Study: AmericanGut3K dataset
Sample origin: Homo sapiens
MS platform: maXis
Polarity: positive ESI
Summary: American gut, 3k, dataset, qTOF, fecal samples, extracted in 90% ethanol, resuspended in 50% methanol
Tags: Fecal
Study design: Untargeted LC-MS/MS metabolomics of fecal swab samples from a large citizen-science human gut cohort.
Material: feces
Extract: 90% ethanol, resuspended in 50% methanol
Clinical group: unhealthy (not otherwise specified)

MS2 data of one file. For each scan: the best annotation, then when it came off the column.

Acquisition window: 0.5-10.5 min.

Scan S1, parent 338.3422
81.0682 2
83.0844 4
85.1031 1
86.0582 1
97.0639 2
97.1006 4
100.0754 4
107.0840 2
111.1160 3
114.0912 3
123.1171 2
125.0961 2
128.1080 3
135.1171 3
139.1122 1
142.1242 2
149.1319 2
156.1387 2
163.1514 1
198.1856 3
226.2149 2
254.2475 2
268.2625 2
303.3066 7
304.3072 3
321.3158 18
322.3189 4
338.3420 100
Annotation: C22H44NO+; most likely C22H43NO as [M+H]+. No structure assigned. Likely class: Fatty Acyls. Retention time: 501 s.
Fragment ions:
- m/z 97.0639 C6H9O+
- m/z 97.1006 C7H13+
- m/z 100.0754 C5H10NO+
- m/z 111.1160 C8H15+
- m/z 114.0912 C6H12NO+
- m/z 123.1171 C9H15+
- m/z 125.0961 C8H13O+
- m/z 135.1171 C10H15+
- m/z 139.1122 C9H15O+
- m/z 149.1319 C11H17+
- m/z 156.1387 C9H18NO+
- m/z 198.1856 C12H24NO+
- m/z 254.2475 C16H32NO+ (loss of C6H12)
- m/z 268.2625 C17H34NO+ (loss of C5H10)
- m/z 321.3158 C22H41O+ (loss of NH3)
- m/z 338.3420 C22H44NO+ precursor

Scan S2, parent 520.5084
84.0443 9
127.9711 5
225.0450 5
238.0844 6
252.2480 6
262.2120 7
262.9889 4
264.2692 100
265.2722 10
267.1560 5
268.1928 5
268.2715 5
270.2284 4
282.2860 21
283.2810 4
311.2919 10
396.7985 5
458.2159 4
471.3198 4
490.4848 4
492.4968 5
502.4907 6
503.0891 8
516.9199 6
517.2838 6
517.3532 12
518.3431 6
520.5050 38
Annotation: Composition C34H66NO2+; not identified further. Likely class: Sphingolipids. Retention time: 594 s.
Fragment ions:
- m/z 84.0443 C4H6NO+
- m/z 264.2692 C18H34N+
- m/z 520.5050 C34H66NO2+ precursor

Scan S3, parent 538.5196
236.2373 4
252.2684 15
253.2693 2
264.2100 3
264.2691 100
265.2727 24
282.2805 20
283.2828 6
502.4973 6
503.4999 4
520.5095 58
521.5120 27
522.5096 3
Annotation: Head-group and chain ions give ceramide: Cer 18:1;O2/16:0, C34H67NO3, [M+H]+. Retention time: 593 s.
Fragment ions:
- m/z 236.2373 C16H30N+
- m/z 252.2684 C17H34N+
- m/z 264.2691 C18H34N+
- m/z 502.4973 C34H64NO+ (loss of 2 H2O)
- m/z 520.5095 C34H66NO2+ (loss of H2O)

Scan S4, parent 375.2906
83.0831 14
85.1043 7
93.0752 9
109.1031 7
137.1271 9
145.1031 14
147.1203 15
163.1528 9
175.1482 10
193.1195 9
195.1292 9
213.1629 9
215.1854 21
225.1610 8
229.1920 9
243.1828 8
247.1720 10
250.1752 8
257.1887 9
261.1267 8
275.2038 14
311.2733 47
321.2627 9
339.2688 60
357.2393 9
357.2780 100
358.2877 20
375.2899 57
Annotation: Composition C24H39O3+; not identified further. Likely class: Steroids and steroid derivatives. Retention time: 584 s.
Fragment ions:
- m/z 175.1482 C13H19+
- m/z 213.1629 C16H21+
- m/z 311.2733 C23H35+ (loss of CH2O2 + H2O)
- m/z 339.2688 C24H35O+ (loss of 2 H2O)
- m/z 357.2780 C24H37O2+ (loss of H2O)
- m/z 358.2877 C24H38O2+•
- m/z 375.2899 C24H39O3+ precursor

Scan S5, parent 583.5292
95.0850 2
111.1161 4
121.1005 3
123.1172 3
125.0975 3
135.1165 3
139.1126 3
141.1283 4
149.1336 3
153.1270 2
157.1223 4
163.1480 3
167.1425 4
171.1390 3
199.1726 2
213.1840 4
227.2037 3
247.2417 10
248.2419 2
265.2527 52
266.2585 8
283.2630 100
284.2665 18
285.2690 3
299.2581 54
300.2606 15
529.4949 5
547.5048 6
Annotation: C36H71O5+; most likely C36H70O5 as [M+H]+. No structure assigned. Likely class: Fatty Acyls. Retention time: 572 s.
Structure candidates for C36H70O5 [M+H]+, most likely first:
- 12-(12-hydroxyoctadecanoyloxy)octadecanoic acid, CCCCCCC(O)CCCCCCCCCCC(=O)OC(CCCCCC)CCCCCCCCCCC(=O)O, p=13%
- 12-(7-hydroxyoctadecanoyloxy)octadecanoic acid, CCCCCCCCCCCC(O)CCCCCC(=O)OC(CCCCCC)CCCCCCCCCCC(=O)O, p=6%
- other, p=81%
Fragment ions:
- m/z 167.1425 C11H19O+
- m/z 247.2417 C18H31+
- m/z 265.2527 C18H33O+
- m/z 283.2630 C18H35O2+
- m/z 299.2581 C18H35O3+

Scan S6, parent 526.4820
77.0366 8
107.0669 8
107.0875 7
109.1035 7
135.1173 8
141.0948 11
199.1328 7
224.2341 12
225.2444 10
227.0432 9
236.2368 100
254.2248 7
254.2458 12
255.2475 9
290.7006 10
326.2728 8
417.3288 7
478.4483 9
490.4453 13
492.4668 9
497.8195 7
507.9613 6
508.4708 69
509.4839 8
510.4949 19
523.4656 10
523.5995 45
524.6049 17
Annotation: Composition C32H64NO4+; not identified further. Retention time: 540 s.
Fragment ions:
- m/z 135.1173 C10H15+
- m/z 199.1328 C11H19O3+
- m/z 236.2368 C16H30N+
- m/z 508.4708 C32H62NO3+ (loss of H2O)
